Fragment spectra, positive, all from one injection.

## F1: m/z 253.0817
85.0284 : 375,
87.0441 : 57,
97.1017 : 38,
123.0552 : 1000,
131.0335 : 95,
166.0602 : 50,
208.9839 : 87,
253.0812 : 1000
Fragment formulas: 131.0335 C5H7O4+, 123.0552 C6H7N2O+, 85.0284 C4H5O2+. Ion C11H13N2O5+, likely [M]+ of C11H13N2O5; structure open. (p = 0.88). RT = 2.3 min.
Structure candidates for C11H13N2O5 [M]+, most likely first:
  17% NC(=O)c1ccc[n+](C(CCC(=O)O)C(=O)O)c1 (in silico)
  83% other

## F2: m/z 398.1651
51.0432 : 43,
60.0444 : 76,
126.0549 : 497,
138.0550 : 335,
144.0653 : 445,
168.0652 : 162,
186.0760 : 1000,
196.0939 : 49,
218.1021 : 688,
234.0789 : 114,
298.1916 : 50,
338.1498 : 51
Assigned ions: 218.1021 C9H16NO5+, 186.0760 C8H12NO4+, 144.0653 C6H10NO3+, 126.0549 C6H8NO2+. Ion formula C15H28NO11+; adduct and structure open. Class: Organooxygen compounds. (p = 1.00). RT = 2.3 min

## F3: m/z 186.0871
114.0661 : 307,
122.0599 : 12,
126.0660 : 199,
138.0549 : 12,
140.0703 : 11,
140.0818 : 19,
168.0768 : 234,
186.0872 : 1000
Ion formula C7H12N3O3+; adduct and structure open. (p = 1.00). RT = 2.2 min

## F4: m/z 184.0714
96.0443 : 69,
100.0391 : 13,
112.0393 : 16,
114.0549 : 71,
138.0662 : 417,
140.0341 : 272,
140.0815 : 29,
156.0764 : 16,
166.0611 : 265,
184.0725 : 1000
Main product ions: 166.0611 C7H8N3O2+, 140.0341 C6H6NO3+, 138.0662 C6H8N3O+. Ion C7H10N3O3+, likely [M+H]+ of C7H9N3O3; structure open. (p = 0.96). RT = 2.2 min

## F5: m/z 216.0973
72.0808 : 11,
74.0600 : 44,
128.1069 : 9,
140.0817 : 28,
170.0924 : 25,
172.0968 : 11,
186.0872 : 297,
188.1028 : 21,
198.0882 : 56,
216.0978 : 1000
Ion formula C8H14N3O4+; adduct and structure open. Class: Carboxylic acids and derivatives. (p = 0.93). RT = 2.5 min

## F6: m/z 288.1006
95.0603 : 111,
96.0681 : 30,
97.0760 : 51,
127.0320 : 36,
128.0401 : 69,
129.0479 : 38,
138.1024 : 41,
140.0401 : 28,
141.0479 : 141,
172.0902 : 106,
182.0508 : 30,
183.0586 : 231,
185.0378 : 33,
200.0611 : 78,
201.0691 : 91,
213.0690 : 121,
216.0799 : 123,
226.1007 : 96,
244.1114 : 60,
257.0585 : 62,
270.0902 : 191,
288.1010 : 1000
Level 4: C11H17N3O4S | [M+H]+. RT = 1.9 min

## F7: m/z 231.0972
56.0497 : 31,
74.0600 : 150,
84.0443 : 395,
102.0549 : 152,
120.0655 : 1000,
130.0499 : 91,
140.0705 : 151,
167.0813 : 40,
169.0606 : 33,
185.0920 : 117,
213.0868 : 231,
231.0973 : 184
Assigned ions: 213.0868 C9H13N2O4+, 120.0655 C4H10NO3+, 84.0443 C4H6NO+. Ion formula C9H15N2O5+; adduct and structure open. Class: Carboxylic acids and derivatives. (p = 1.00). RT = 1.8 min

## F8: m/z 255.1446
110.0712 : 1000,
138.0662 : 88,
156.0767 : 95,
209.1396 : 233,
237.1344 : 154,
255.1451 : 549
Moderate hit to histidyl-dl-valine, CC(C)C(NC(=O)C(N)Cc1c[nH]cn1)C(=O)O; C11H18N4O3 as [M+H]+. The formula is firmer than the structure. Compound class: Organic acids and derivatives / Carboxylic acids and derivatives. RT = 2.1 min

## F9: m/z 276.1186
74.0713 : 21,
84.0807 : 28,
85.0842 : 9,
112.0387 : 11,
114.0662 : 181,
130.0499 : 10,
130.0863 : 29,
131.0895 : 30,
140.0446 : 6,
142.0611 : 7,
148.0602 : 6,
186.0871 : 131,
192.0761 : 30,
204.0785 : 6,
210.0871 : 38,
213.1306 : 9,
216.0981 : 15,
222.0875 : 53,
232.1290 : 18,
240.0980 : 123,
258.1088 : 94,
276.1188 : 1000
Ion formula C10H18N3O6+; adduct and structure open. (p = 0.99). RT = 2.4 min

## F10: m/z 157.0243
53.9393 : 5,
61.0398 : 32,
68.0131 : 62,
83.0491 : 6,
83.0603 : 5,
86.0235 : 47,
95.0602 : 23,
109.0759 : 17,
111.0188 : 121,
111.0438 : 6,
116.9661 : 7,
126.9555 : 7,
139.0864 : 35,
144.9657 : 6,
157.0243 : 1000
Ion C5H5N2O4+, likely [M+H]+ of C5H4N2O4; structure open. Class: Diazines. (p = 0.99). RT = 2.4 min.
Structure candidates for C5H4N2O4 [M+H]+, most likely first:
  36% Orotic acid, O=C(O)c1cc(O)nc(O)n1
  7% 5-hydroxy-6-oxo-1H-pyrimidine-2-carboxylic acid, O=C(O)c1ncc(O)c(=O)[nH]1
  3% 4,6-dioxo-1H-pyrimidine-2-carboxylic acid, O=C1CC(=O)NC(C(=O)O)=N1 (in silico)
  54% other

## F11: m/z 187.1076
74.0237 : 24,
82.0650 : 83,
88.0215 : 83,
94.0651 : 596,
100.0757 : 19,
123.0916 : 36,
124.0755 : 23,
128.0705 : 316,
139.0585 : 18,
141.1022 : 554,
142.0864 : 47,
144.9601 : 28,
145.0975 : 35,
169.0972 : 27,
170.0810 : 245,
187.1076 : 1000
Ion formula C8H15N2O3+; adduct and structure open. Class: Carboxylic acids and derivatives. (p = 0.99). RT = 1.9 min

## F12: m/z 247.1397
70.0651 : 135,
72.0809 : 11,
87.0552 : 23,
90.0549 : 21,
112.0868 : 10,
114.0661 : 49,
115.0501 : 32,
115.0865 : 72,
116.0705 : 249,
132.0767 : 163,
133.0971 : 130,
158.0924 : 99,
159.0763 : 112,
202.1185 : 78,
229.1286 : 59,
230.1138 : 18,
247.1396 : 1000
Peaks explained: 202.1185 C8H16N3O3+, 158.0924 C6H12N3O2+, 133.0971 C5H13N2O2+, 132.0767 C4H10N3O2+, 116.0705 C5H10NO2+, 70.0651 C4H8N+. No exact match. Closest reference: Targinine, CNC(=N)NCCCC(N)C(=O)O ([M+H]+ 189.1346), shifted by +58.0055 (+C2H2O2). So [M+H]+ of C9H18N4O4. The link is tentative. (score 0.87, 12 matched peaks). RT = 1.9 min

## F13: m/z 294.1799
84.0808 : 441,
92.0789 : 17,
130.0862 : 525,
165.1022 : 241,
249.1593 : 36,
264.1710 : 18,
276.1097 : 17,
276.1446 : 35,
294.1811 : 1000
Ion formula C15H24N3O3+; adduct and structure open. Class: Carboxylic acids and derivatives. (p = 0.94). RT = 2.5 min

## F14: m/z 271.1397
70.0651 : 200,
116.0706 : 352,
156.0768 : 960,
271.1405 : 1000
Fragments: 156.0768 C6H10N3O2+, 116.0706 C5H10NO2+. Ion C11H19N4O4+, likely [M+H]+ of C11H18N4O4; structure open. Class: Carboxylic acids and derivatives. (p = 0.96). RT = 2.2 min

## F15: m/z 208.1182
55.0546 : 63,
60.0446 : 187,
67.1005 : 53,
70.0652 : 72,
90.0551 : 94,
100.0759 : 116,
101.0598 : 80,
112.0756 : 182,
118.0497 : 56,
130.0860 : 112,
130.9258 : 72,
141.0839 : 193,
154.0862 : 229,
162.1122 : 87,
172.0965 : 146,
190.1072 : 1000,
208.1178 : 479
Ion C8H18NO5+, likely [M+H]+ of C8H17NO5; structure open. (p = 0.93). RT = 2.3 min

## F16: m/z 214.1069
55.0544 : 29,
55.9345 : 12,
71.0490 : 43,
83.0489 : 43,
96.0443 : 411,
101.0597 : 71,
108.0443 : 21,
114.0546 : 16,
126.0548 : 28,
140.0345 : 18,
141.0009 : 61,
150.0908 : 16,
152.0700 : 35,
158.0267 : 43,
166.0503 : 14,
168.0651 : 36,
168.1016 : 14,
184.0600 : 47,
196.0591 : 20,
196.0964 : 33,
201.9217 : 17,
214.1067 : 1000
Ion C10H16NO4+, likely [M+H]+ of C10H15NO4; structure open. (p = 0.73). RT = 2.1 min

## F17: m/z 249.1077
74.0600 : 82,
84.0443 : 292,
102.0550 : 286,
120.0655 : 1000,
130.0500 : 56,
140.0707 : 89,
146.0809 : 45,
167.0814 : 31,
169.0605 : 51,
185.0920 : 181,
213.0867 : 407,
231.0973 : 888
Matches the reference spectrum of Glu-Thr. Formula C9H16N2O6, ion [M+H]+, structure CC(O)C(N=C(O)C(N)CCC(=O)O)C(=O)O. Compound class: Organic acids and derivatives / Carboxylic acids and derivatives. RT = 1.8 min

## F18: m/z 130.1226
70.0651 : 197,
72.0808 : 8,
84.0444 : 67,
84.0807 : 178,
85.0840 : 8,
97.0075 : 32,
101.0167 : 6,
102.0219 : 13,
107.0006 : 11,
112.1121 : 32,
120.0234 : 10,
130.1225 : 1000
Ion C7H16NO+, likely [M+H]+ of C7H15NO; structure open. (p = 0.92). RT = 2.3 min

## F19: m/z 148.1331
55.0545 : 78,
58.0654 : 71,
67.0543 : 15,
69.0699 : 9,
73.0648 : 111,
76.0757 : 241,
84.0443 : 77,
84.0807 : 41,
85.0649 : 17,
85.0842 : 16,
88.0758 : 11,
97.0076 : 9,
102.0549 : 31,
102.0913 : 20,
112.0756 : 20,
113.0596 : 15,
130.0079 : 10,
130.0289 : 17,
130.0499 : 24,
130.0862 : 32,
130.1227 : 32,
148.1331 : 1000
Main product ions: 76.0757 C3H10NO+, 73.0648 C4H9O+. Ion C7H18NO2+, likely [M+H]+ of C7H17NO2; structure open. (p = 0.99). RT = 2.2 min.
Structure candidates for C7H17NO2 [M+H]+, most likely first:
  32% 4-(3-hydroxypropylamino)butan-1-ol, OCCCCNCCCO
  3% 3-(3-hydroxypropylamino)butan-1-ol, CC(CCO)NCCCO
  65% other

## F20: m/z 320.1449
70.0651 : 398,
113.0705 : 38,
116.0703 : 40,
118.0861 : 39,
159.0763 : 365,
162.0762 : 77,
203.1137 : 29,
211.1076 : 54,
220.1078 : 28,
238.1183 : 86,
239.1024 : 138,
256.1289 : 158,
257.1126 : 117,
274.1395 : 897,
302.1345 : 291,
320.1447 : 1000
Main product ions: 302.1345 C12H20N3O6+, 274.1395 C11H20N3O5+, 256.1289 C11H18N3O4+, 239.1024 C11H15N2O4+, 159.0763 C6H11N2O3+, 70.0651 C4H8N+. Ion C12H22N3O7+, likely [M+H]+ of C12H21N3O7; structure open. Class: Carboxylic acids and derivatives. (p = 0.95). RT = 2.4 min

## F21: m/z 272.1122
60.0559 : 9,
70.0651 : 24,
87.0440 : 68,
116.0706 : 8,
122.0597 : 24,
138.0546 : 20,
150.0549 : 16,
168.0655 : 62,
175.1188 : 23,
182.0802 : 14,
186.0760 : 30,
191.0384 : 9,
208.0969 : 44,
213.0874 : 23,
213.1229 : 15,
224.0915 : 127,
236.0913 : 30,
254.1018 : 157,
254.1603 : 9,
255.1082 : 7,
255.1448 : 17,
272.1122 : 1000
Tentative composition C12H18NO6+. (p = 0.71). RT = 2.5 min

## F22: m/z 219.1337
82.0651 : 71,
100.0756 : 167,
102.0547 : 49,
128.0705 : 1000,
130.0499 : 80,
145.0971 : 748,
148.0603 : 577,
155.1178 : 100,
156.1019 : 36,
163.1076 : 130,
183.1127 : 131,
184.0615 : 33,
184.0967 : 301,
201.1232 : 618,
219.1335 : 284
Fragment formulas: 201.1232 C9H17N2O3+, 148.0603 C5H10NO4+, 145.0971 C6H13N2O2+, 128.0705 C6H10NO2+. Ion C9H19N2O4+, likely [M+H]+ of C9H18N2O4; structure open. Class: Carboxylic acids and derivatives. (p = 0.98). RT = 2.4 min

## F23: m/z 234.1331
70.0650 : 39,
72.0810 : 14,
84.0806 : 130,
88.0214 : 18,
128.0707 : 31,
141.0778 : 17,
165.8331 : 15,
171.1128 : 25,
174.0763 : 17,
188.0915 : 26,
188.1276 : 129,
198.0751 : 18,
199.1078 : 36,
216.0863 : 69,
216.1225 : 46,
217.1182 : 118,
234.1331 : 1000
Assigned ions: 188.1276 C9H18NO3+, 84.0806 C5H10N+. Ion C10H20NO5+, likely [M+H]+ of C10H19NO5; structure open. Class: Carboxylic acids and derivatives. (p = 0.91). RT = 2.1 min

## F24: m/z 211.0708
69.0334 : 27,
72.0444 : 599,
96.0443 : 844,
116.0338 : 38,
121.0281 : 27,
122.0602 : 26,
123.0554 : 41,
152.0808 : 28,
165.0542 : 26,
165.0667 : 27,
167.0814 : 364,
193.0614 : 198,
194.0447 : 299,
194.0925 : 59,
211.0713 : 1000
Peaks explained: 194.0447 C9H8NO4+, 193.0614 C9H9N2O3+, 167.0814 C8H11N2O2+, 123.0554 C6H7N2O+, 96.0443 C5H6NO+, 72.0444 C3H6NO+. Ion formula C9H11N2O4+; adduct and structure open. (p = 0.99). RT = 1.9 min

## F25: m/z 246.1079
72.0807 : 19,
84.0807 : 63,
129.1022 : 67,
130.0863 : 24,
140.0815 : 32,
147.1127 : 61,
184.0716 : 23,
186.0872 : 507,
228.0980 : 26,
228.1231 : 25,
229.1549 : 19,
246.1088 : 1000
Main product ions: 228.0980 C9H14N3O4+, 186.0872 C7H12N3O3+, 147.1127 C6H15N2O2+, 140.0815 C6H10N3O+, 129.1022 C6H13N2O+, 84.0807 C5H10N+. Tentative composition C9H16N3O5+. (p = 0.81). RT = 2.3 min

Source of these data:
Organism or sample type: Homo sapiens
Treatment: omnivore diet
Method: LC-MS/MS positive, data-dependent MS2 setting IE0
Extract: wet
Material: stool
Project: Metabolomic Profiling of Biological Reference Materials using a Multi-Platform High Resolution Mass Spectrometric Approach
Keywords: Metabolomics, Biofluid
